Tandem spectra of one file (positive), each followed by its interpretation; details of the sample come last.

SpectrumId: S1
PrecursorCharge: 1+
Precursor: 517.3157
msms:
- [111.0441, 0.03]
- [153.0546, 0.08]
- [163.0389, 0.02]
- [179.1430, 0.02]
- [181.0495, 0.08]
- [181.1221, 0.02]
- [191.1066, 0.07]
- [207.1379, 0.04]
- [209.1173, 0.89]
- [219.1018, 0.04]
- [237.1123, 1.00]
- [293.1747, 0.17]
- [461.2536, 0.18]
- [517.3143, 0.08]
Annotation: Composition C30H45O7+; not identified further. Estimated probability 0.99. tR 665 s.
Peak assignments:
153.0546 C8H9O3+
181.0495 C9H9O4+
191.1066 C12H15O2+
209.1173 C12H17O3+
237.1123 C13H17O4+
293.1747 C17H25O4+
461.2536 C26H37O7+ loss of C4H8
517.3143 C30H45O7+ precursor

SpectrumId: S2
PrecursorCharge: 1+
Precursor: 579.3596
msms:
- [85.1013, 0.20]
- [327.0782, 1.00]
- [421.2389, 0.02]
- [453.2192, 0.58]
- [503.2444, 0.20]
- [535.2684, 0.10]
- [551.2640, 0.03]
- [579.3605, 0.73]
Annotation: Likely formula C36H51O4P ([M+H]+, ion C36H52O4P+). Class: Organic phosphoric acids and derivatives. Estimated probability 0.93. tR 723 s.
Peak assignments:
85.1013 C6H13+
327.0782 C18H16O4P+
453.2192 C27H34O4P+
579.3605 C36H52O4P+ precursor
Chance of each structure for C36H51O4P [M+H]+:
bis(4-nonylphenyl) phenyl phosphate, CCCCCCCCCc1ccc(OP(=O)(Oc2ccccc2)Oc2ccc(CCCCCCCCC)cc2)cc1: 0.05
bis(2-nonylphenyl) phenyl phosphate, CCCCCCCCCc1ccccc1OP(=O)(Oc1ccccc1)Oc1ccccc1CCCCCCCCC: 0.05
none of these: 0.90

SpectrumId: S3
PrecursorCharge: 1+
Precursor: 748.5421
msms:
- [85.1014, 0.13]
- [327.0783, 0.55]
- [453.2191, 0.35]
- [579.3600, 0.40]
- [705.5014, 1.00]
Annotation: Not annotated. tR 713 s.

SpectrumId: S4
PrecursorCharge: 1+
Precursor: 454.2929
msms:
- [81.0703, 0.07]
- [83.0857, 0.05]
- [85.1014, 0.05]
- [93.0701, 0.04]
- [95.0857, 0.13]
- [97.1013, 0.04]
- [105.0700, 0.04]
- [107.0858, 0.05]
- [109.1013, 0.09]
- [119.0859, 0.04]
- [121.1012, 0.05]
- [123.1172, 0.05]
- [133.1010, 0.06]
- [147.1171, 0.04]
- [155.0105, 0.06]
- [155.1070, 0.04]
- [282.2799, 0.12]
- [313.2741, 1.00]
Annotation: Level 3: LPE 16:0 | C21H44NO7P | [M+H]+. tR 613 s.
Peak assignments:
81.0703 C6H9+
83.0857 C6H11+
85.1014 C6H13+
95.0857 C7H11+
97.1013 C7H13+
105.0700 C8H9+
107.0858 C8H11+
109.1013 C8H13+
121.1012 C9H13+
123.1172 C9H15+
133.1010 C10H13+
147.1171 C11H15+
155.0105 C3H8O5P+
155.1070 C9H15O2+
282.2799 C18H36NO+
313.2741 C19H37O3+

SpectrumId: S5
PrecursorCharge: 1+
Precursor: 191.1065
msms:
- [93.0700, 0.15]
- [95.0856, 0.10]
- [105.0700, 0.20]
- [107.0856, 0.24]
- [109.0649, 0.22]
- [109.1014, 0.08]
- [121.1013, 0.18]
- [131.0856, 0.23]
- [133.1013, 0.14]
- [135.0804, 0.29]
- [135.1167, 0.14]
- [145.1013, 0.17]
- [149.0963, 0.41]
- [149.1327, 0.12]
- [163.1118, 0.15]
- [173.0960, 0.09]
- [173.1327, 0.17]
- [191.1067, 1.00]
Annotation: Composition C12H15O2+; not identified further. Estimated probability 1.00. tR 607 s.
Peak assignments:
93.0700 C7H9+ loss of C5H6O2
95.0856 C7H11+ loss of C5H4O2
105.0700 C8H9+ loss of C4H6O2
107.0856 C8H11+ loss of C4H4O2
109.0649 C7H9O+ loss of C5H6O
109.1014 C8H13+ loss of C4H2O2
121.1013 C9H13+ loss of C3H2O2
131.0856 C10H11+ loss of C2H4O2
133.1013 C10H13+ loss of C2H2O2
135.0804 C9H11O+ loss of C3H4O
135.1167 C10H15+ loss of C2O2
145.1013 C11H13+ loss of CH2O2
149.0963 C10H13O+ loss of C2H2O
163.1118 C11H15O+ loss of CO
173.0960 C12H13O+ loss of H2O
191.1067 C12H15O2+ precursor

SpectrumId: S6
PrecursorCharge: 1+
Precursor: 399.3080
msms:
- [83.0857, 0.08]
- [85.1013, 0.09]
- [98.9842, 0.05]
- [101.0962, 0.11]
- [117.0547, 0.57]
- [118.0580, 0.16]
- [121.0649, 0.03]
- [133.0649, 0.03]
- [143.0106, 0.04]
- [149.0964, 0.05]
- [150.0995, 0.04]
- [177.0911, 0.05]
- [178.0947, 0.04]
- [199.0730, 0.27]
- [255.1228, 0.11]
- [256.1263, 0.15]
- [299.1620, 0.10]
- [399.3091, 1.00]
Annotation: Likely formula C21H44O5 ([M+Na]+, ion C21H44NaO5+). Class: Organooxygen compounds. This ion alone may not settle the call. Estimated probability 0.91. tR 660 s.
Peak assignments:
83.0857 C6H11+
85.1013 C6H13+
101.0962 C6H13O+
117.0547 C5H9O3+
121.0649 C8H9O+
149.0964 C10H13O+
399.3091 C21H44NaO5+ precursor

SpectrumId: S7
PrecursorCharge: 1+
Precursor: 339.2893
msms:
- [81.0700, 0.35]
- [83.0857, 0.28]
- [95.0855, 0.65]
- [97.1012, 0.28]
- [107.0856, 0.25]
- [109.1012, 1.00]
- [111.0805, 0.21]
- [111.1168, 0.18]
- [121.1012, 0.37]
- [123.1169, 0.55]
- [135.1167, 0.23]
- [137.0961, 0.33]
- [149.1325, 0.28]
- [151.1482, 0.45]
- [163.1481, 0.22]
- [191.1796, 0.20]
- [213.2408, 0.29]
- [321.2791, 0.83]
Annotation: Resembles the [M+H]+ spectrum of FA 20:2 (m/z 309.2788); the precursor differs by +CH2O. That gives C21H38O3 ([M+H]+). Treat the relationship as a lead only. tR 648 s.
Peak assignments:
81.0700 C6H9+
83.0857 C6H11+
95.0855 C7H11+
97.1012 C7H13+
107.0856 C8H11+
109.1012 C8H13+
111.0805 C7H11O+
111.1168 C8H15+
121.1012 C9H13+
123.1169 C9H15+
135.1167 C10H15+
137.0961 C9H13O+
149.1325 C11H17+
151.1482 C11H19+
163.1481 C12H19+
191.1796 C14H23+
321.2791 C21H37O2+ loss of H2O

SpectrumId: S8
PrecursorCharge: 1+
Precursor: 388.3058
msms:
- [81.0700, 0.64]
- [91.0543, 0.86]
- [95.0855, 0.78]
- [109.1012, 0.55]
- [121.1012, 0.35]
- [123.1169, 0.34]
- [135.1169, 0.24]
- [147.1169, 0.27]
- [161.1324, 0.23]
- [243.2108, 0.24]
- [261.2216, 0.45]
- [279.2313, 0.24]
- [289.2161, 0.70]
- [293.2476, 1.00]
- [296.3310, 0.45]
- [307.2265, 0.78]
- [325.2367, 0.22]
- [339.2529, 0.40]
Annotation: Composition C21H42NO5+; not identified further. Class: Fatty Acyls. Estimated probability 0.99. tR 650 s.
Peak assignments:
81.0700 C6H9+
91.0543 C7H7+
95.0855 C7H11+
109.1012 C8H13+
121.1012 C9H13+
123.1169 C9H15+
135.1169 C10H15+
147.1169 C11H15+
161.1324 C12H17+
243.2108 C18H27+
261.2216 C18H29O+
279.2313 C18H31O2+
289.2161 C19H29O2+ loss of C2H13NO3
293.2476 C19H33O2+ loss of C2H9NO3
307.2265 C19H31O3+ loss of C2H11NO2
325.2367 C19H33O4+ loss of C2H9NO
339.2529 C20H35O4+ loss of CH7NO

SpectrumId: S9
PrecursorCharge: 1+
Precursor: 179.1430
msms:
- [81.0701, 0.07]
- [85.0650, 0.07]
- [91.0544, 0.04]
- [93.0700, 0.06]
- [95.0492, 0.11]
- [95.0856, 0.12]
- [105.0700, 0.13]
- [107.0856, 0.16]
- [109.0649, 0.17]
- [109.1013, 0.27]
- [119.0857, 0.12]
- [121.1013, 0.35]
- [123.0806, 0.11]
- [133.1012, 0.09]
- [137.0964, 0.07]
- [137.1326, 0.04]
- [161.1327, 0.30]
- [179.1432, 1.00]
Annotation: Composition C12H19O+; not identified further. Estimated probability 1.00. tR 600 s.
Peak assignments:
81.0701 C6H9+ loss of C6H10O
85.0650 C5H9O+ loss of C7H10
91.0544 C7H7+ loss of C5H12O
93.0700 C7H9+ loss of C5H10O
95.0492 C6H7O+ loss of C6H12
95.0856 C7H11+ loss of C5H8O
105.0700 C8H9+ loss of C4H10O
107.0856 C8H11+ loss of C4H8O
109.0649 C7H9O+ loss of C5H10
109.1013 C8H13+ loss of C4H6O
119.0857 C9H11+ loss of C3H8O
121.1013 C9H13+ loss of C3H6O
123.0806 C8H11O+ loss of C4H8
133.1012 C10H13+ loss of C2H6O
137.0964 C9H13O+ loss of C3H6
137.1326 C10H17+ loss of C2H2O
161.1327 C12H17+ loss of H2O
179.1432 C12H19O+ precursor

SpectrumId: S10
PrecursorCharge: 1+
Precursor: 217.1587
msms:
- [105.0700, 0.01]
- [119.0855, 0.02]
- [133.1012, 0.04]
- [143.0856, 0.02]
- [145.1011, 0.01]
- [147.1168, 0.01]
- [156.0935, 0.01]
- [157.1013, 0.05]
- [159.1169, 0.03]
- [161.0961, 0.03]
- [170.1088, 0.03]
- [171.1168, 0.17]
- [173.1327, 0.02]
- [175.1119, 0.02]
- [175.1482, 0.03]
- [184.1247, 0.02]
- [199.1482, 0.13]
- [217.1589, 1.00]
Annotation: Composition C15H21O+; not identified further. Estimated probability 1.00. tR 639 s.
Peak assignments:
105.0700 C8H9+
119.0855 C9H11+ loss of C6H10O
133.1012 C10H13+ loss of C5H8O
143.0856 C11H11+ loss of C4H10O
145.1011 C11H13+ loss of C4H8O
147.1168 C11H15+ loss of C4H6O
157.1013 C12H13+ loss of C3H8O
159.1169 C12H15+ loss of C3H6O
161.0961 C11H13O+ loss of C4H8
170.1088 C13H14+•
171.1168 C13H15+ loss of C2H6O
173.1327 C13H17+ loss of C2H4O
175.1119 C12H15O+ loss of C3H6
175.1482 C13H19+ loss of C2H2O
184.1247 C14H16+•
199.1482 C15H19+ loss of H2O
217.1589 C15H21O+ precursor

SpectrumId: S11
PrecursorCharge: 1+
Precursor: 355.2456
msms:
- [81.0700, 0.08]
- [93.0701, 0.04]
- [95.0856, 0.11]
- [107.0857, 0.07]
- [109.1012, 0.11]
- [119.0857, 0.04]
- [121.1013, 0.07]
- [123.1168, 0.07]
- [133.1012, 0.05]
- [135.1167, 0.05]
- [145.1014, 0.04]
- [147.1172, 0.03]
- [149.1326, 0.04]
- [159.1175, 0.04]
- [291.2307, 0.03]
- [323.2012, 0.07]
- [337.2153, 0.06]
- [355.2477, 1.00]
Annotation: Likely formula C18H36O5 ([M+Na]+, ion C18H36NaO5+). This ion alone may not settle the call. Estimated probability 0.91. tR 641 s.
Peak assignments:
81.0700 C6H9+
93.0701 C7H9+
95.0856 C7H11+
107.0857 C8H11+
109.1012 C8H13+
119.0857 C9H11+
121.1013 C9H13+
123.1168 C9H15+
133.1012 C10H13+
135.1167 C10H15+
145.1014 C11H13+
147.1172 C11H15+
149.1326 C11H17+
159.1175 C12H15+
355.2477 C18H36NaO5+ precursor

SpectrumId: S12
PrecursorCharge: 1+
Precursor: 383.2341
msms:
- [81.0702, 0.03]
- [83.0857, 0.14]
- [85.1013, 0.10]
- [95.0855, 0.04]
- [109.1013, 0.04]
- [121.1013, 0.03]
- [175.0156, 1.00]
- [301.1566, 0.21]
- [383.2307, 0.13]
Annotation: Level 4: C21H36O4P+. tR 662 s.
Peak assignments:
83.0857 C6H11+
85.1013 C6H13+
95.0855 C7H11+
109.1013 C8H13+
175.0156 C6H8O4P+
301.1566 C15H26O4P+ loss of C6H10
383.2307 C21H36O4P+ precursor

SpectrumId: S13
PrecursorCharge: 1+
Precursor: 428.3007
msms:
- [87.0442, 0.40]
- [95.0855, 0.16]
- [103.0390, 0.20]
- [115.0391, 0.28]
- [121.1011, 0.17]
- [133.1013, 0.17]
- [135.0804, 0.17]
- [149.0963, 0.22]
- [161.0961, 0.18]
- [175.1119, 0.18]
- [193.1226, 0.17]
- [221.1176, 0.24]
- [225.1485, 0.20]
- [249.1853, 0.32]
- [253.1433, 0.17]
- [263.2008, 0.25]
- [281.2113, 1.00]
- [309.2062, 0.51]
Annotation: Composition C23H42NO6+; not identified further. Estimated probability 0.91. tR 641 s.
Peak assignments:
87.0442 C4H7O2+
95.0855 C7H11+
103.0390 C4H7O3+
115.0391 C5H7O3+
121.1011 C9H13+
133.1013 C10H13+
135.0804 C9H11O+
149.0963 C10H13O+
161.0961 C11H13O+
175.1119 C12H15O+
193.1226 C12H17O2+
221.1176 C13H17O3+
225.1485 C13H21O3+
249.1853 C16H25O2+
253.1433 C14H21O4+
263.2008 C17H27O2+
281.2113 C17H29O3+
309.2062 C18H29O4+

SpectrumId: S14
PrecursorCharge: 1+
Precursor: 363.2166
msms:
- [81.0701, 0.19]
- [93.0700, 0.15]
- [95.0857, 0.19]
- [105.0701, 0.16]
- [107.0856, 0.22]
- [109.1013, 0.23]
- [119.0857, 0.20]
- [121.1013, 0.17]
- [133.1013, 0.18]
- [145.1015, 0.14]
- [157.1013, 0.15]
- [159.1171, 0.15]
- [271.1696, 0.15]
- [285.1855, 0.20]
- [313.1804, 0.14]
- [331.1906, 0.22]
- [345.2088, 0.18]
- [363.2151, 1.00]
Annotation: Likely formula C21H30O5 ([M+H]+, ion C21H31O5+). Estimated probability 0.71. tR 589 s.
Peak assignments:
81.0701 C6H9+
93.0700 C7H9+
95.0857 C7H11+
105.0701 C8H9+
107.0856 C8H11+
109.1013 C8H13+
119.0857 C9H11+
121.1013 C9H13+
133.1013 C10H13+
145.1015 C11H13+
157.1013 C12H13+
159.1171 C12H15+
271.1696 C18H23O2+ loss of C3H8O3
285.1855 C19H25O2+ loss of C2H6O3
313.1804 C20H25O3+ loss of CH6O2
331.1906 C20H27O4+ loss of CH4O
363.2151 C21H31O5+ precursor

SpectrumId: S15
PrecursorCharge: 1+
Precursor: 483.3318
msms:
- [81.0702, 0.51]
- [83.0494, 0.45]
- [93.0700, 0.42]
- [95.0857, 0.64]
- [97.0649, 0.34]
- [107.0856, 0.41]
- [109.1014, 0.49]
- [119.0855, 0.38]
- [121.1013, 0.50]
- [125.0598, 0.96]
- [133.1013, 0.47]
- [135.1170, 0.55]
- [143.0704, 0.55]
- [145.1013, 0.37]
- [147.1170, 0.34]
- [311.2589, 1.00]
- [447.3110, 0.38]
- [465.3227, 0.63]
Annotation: Composition C27H47O7+; not identified further. Estimated probability 0.99. tR 612 s.
Peak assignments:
81.0702 C6H9+
83.0494 C5H7O+
93.0700 C7H9+
95.0857 C7H11+
97.0649 C6H9O+
107.0856 C8H11+
109.1014 C8H13+
119.0855 C9H11+
121.1013 C9H13+
125.0598 C7H9O2+
133.1013 C10H13+
135.1170 C10H15+
143.0704 C7H11O3+
145.1013 C11H13+
147.1170 C11H15+
311.2589 C19H35O3+
447.3110 C27H43O5+ loss of 2 H2O
465.3227 C27H45O6+ loss of H2O

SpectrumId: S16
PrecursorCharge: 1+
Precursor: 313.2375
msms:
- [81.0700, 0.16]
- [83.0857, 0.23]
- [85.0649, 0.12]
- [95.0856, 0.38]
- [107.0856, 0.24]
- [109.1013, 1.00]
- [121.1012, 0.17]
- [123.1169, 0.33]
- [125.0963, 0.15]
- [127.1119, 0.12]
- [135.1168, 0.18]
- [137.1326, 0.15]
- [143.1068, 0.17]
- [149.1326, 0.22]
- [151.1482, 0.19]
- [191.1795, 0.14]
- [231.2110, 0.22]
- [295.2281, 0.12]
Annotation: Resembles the [M+H]+ spectrum of Nephrosteranic acid (CCCCCCCCCCCC1OC(=O)C(C)C1C(=O)O, m/z 299.2217); the precursor differs by +CH2. Formula C18H32O4, [M+H]+. The scaffold is a hypothesis. tR 578 s.
Peak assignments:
81.0700 C6H9+
83.0857 C6H11+
95.0856 C7H11+
107.0856 C8H11+
109.1013 C8H13+
121.1012 C9H13+
123.1169 C9H15+
125.0963 C8H13O+
135.1168 C10H15+
137.1326 C10H17+
149.1326 C11H17+
151.1482 C11H19+
191.1795 C14H23+
231.2110 C17H27+ loss of CH6O4

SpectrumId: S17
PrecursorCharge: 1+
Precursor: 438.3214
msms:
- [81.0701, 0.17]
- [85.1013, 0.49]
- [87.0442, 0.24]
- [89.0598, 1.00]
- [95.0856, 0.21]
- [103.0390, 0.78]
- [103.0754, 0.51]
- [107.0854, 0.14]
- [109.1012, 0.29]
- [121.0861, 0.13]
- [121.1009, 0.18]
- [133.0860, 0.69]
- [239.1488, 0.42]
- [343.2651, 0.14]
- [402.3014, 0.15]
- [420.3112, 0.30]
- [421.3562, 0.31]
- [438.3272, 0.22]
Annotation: Composition C25H44NO5+; not identified further. Estimated probability 0.97. tR 649 s.
Peak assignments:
81.0701 C6H9+
85.1013 C6H13+
87.0442 C4H7O2+
95.0856 C7H11+
103.0390 C4H7O3+
103.0754 C5H11O2+
107.0854 C8H11+
109.1012 C8H13+
121.0861 C5H13O3+
121.1009 C9H13+
402.3014 C25H40NO3+ loss of 2 H2O
420.3112 C25H42NO4+ loss of H2O

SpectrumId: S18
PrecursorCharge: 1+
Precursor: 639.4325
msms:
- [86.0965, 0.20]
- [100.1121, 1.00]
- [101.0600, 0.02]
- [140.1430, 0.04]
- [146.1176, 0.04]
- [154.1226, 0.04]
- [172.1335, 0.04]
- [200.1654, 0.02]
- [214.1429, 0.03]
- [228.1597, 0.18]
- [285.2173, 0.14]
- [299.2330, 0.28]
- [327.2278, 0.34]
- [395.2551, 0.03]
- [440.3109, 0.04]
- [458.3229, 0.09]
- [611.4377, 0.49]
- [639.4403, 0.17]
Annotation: Likely formula C33H58N4O8 ([M+H]+, ion C33H59N4O8+). Class: Peptidomimetics. Estimated probability 1.00. tR 660 s.
Peak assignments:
86.0965 C5H12N+
100.1121 C6H14N+
146.1176 C7H16NO2+
172.1335 C9H18NO2+
228.1597 C12H22NO3+
285.2173 C15H29N2O3+
299.2330 C16H31N2O3+
327.2278 C17H31N2O4+
440.3109 C23H42N3O5+
458.3229 C23H44N3O6+
611.4377 C32H59N4O7+ loss of CO
639.4403 C33H59N4O8+ precursor
Chance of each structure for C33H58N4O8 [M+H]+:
Sporidesmolide-I, CC(C)CC1N=C(O)C(C(C)C)N=C(O)C(C(C)C)OC(=O)C(CC(C)C)N(C)C(=O)C(C(C)C)N=C(O)C(C(C)C)OC1=O: 0.30
CC(C)CC1NC(=O)C(C(C)C)NC(=O)CC(C)COC(=O)C(CC(C)C)N(C)C(=O)C(C(C)C)NC(=O)C(C(C)C)OC1=O: 0.15
none of these: 0.55

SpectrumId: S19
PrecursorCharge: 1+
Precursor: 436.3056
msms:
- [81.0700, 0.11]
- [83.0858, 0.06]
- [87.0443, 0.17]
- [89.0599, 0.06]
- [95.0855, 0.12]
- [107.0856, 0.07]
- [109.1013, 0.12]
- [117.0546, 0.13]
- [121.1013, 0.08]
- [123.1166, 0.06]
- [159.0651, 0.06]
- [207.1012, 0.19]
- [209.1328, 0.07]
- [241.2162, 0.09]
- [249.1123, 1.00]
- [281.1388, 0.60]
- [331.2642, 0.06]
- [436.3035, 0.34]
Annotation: Composition C25H42NO5+; not identified further. Estimated probability 0.97. tR 663 s.
Peak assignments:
81.0700 C6H9+
83.0858 C6H11+
87.0443 C4H7O2+
95.0855 C7H11+
107.0856 C8H11+
109.1013 C8H13+
117.0546 C5H9O3+
121.1013 C9H13+
123.1166 C9H15+
159.0651 C7H11O4+
207.1012 C12H15O3+
209.1328 C16H17+
241.2162 C15H29O2+
249.1123 C14H17O4+
281.1388 C15H21O5+
331.2642 C22H35O2+
436.3035 C25H42NO5+ precursor

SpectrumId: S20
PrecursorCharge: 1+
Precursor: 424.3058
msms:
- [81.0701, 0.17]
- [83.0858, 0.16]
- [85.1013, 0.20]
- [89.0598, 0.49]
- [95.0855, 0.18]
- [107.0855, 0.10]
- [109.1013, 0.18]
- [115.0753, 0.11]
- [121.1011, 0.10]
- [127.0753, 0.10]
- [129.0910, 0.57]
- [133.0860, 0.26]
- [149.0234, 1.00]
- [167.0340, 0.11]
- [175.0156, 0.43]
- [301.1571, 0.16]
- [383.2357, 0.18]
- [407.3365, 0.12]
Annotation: Composition C24H42NO5+; not identified further. Estimated probability 0.91. tR 662 s.
Peak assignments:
81.0701 C6H9+
83.0858 C6H11+
85.1013 C6H13+
95.0855 C7H11+
107.0855 C8H11+
109.1013 C8H13+
115.0753 C6H11O2+
121.1011 C9H13+
127.0753 C7H11O2+
129.0910 C7H13O2+
149.0234 C8H5O3+
167.0340 C8H7O4+

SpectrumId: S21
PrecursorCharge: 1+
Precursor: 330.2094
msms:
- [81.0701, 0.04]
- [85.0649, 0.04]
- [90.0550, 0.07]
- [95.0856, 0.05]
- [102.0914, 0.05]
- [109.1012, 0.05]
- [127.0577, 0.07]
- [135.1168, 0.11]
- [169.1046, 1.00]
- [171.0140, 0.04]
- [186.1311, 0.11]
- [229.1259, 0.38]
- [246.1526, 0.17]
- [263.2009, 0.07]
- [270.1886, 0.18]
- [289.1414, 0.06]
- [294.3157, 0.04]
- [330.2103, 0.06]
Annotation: Likely formula C17H31NO3S ([M+H]+, ion C17H32NO3S+). Estimated probability 0.92. tR 628 s.
Peak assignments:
85.0649 C5H9O+
90.0550 C3H8NO2+
95.0856 C7H11+
102.0914 C5H12NO+
109.1012 C8H13+
127.0577 C7H11S+
135.1168 C10H15+
169.1046 C10H17S+
186.1311 C10H20NS+
229.1259 C12H21O2S+
246.1526 C12H24NO2S+ loss of C5H8O
263.2009 C17H27O2+ loss of H5NOS
270.1886 C15H28NOS+ loss of C2H4O2
330.2103 C17H32NO3S+ precursor

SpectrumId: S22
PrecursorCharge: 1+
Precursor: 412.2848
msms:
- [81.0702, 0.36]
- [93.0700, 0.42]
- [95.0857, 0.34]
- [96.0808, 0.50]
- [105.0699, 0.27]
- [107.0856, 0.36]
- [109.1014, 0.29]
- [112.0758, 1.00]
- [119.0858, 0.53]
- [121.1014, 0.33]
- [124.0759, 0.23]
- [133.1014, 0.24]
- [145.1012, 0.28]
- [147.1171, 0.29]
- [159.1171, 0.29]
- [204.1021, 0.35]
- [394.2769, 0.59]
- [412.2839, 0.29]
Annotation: Composition C26H38NO3+; not identified further. Estimated probability 0.99. tR 584 s.
Peak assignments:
81.0702 C6H9+
93.0700 C7H9+
95.0857 C7H11+
96.0808 C6H10N+
105.0699 C8H9+
107.0856 C8H11+
109.1014 C8H13+
112.0758 C6H10NO+
119.0858 C9H11+
121.1014 C9H13+
124.0759 C7H10NO+
133.1014 C10H13+
145.1012 C11H13+
147.1171 C11H15+
159.1171 C12H15+
204.1021 C12H14NO2+
412.2839 C26H38NO3+ precursor

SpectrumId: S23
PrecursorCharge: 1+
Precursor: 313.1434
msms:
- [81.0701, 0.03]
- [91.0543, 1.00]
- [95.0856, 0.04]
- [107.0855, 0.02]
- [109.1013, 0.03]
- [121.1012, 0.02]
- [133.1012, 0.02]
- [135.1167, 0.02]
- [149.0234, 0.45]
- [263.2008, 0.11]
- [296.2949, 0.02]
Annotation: Benzyl butyl phthalate, CCCCOC(=O)c1ccccc1C(=O)OCc1ccccc1 or a close isomer (C19H20O4, [M+H]+). Class: Benzene and substituted derivatives. Estimated probability 0.91. tR 632 s.
Peak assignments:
91.0543 C7H7+
149.0234 C8H5O3+
Chance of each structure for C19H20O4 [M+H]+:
Benzyl butyl phthalate, CCCCOC(=O)c1ccccc1C(=O)OCc1ccccc1: 0.91
none of these: 0.09

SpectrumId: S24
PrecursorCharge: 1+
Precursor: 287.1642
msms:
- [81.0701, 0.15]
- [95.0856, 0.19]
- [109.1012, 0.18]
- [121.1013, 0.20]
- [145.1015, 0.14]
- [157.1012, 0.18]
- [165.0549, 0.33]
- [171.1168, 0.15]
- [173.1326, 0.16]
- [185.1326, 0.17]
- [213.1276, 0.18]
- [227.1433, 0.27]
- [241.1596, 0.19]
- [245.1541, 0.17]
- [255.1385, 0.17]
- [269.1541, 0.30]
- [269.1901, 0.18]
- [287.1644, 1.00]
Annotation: Composition C18H23O3+; not identified further. Estimated probability 1.00. tR 597 s.
Peak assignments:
81.0701 C6H9+
95.0856 C7H11+
109.1012 C8H13+
121.1013 C9H13+
145.1015 C11H13+
157.1012 C12H13+
165.0549 C9H9O3+
171.1168 C13H15+
173.1326 C13H17+
185.1326 C14H17+
213.1276 C15H17O+ loss of C3H6O2
227.1433 C16H19O+ loss of C2H4O2
241.1596 C17H21O+ loss of CH2O2
245.1541 C16H21O2+ loss of C2H2O
255.1385 C17H19O2+ loss of CH4O
269.1541 C18H21O2+ loss of H2O
287.1644 C18H23O3+ precursor

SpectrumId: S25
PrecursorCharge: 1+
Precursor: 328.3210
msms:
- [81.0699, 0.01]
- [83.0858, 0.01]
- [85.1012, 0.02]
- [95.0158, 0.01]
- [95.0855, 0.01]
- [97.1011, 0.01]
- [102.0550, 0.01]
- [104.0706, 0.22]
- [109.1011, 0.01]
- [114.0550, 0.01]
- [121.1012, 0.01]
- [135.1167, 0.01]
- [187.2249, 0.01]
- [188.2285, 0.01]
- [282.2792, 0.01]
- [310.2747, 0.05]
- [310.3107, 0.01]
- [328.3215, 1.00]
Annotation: Composition C20H42NO2+; not identified further. Estimated probability 0.99. tR 650 s.
Peak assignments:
81.0699 C6H9+
83.0858 C6H11+
85.1012 C6H13+
95.0855 C7H11+
97.1011 C7H13+
104.0706 C4H10NO2+
282.2792 C18H36NO+ loss of C2H6O
328.3215 C20H42NO2+ precursor
Chance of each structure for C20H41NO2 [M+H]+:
carboxymethyl-hexadecyl-dimethylazanium, CCCCCCCCCCCCCCCC[N+](C)(C)CC(=O)[O-]: 0.15
none of these: 0.85

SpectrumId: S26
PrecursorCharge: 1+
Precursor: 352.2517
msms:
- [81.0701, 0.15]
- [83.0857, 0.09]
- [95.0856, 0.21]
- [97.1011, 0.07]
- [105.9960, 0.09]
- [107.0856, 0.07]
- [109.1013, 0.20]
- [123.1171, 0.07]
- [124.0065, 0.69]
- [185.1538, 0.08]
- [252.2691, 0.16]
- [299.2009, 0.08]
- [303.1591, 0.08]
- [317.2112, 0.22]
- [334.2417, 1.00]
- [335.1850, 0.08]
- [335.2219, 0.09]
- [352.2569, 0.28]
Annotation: Likely formula C17H37NO4S ([M+H]+, ion C17H38NO4S+). Class: Organic sulfonic acids and derivatives. Estimated probability 0.94. tR 588 s.
Peak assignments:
81.0701 C6H9+
83.0857 C6H11+
95.0856 C7H11+
97.1011 C7H13+
105.9960 C2H4NO2S+
107.0856 C8H11+
109.1013 C8H13+
123.1171 C9H15+
124.0065 C2H6NO3S+
185.1538 C11H21O2+
252.2691 C17H34N+ loss of H4O4S
334.2417 C17H36NO3S+ loss of H2O
Chance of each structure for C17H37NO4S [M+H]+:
Capnine, CC(C)CCCCCCCCCCCC(O)C(N)CS(=O)(=O)O: 0.30
CCCCCCCCCCCCCCC(O)C(N)CS(=O)(=O)O (in silico): 0.08
none of these: 0.62

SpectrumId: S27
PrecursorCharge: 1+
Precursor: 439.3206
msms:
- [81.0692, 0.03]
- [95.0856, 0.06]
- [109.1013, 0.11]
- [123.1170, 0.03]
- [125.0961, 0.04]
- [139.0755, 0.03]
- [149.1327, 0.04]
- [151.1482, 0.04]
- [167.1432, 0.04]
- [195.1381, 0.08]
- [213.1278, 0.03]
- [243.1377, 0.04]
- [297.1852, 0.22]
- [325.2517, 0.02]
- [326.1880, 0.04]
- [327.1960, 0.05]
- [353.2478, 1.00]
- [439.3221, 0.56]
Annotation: Composition C29H43O3+; not identified further. Estimated probability 0.97. tR 671 s.
Peak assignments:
95.0856 C7H11+
109.1013 C8H13+
125.0961 C8H13O+
149.1327 C11H17+
151.1482 C11H19+
167.1432 C11H19O+
195.1381 C12H19O2+
297.1852 C20H25O2+
327.1960 C21H27O3+
353.2478 C24H33O2+ loss of C5H10O
439.3221 C29H43O3+ precursor

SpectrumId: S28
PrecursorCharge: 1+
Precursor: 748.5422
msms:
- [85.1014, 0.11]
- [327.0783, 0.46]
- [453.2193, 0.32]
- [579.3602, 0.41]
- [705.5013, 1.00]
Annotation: No confident match or formula. tR 701 s.

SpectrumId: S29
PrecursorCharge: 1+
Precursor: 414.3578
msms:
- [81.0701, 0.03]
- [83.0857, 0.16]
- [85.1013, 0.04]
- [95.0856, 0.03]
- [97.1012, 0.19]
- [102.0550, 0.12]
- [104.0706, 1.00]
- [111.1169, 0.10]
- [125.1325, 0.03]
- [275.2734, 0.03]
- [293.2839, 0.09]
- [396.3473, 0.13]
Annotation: Composition C24H48NO4+; not identified further. Class: Carboxylic acids and derivatives. Estimated probability 1.00. tR 670 s.
Peak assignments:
83.0857 C6H11+
85.1013 C6H13+
97.1012 C7H13+
102.0550 C4H8NO2+
104.0706 C4H10NO2+
111.1169 C8H15+
293.2839 C20H37O+
396.3473 C24H46NO3+ loss of H2O

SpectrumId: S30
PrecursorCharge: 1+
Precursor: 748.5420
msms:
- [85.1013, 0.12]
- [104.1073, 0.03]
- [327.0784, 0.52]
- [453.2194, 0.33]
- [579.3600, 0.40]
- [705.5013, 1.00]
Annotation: Not annotated. tR 689 s.

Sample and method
Source given for the study: environmental samples
Instrument: Q Exactive
Preparation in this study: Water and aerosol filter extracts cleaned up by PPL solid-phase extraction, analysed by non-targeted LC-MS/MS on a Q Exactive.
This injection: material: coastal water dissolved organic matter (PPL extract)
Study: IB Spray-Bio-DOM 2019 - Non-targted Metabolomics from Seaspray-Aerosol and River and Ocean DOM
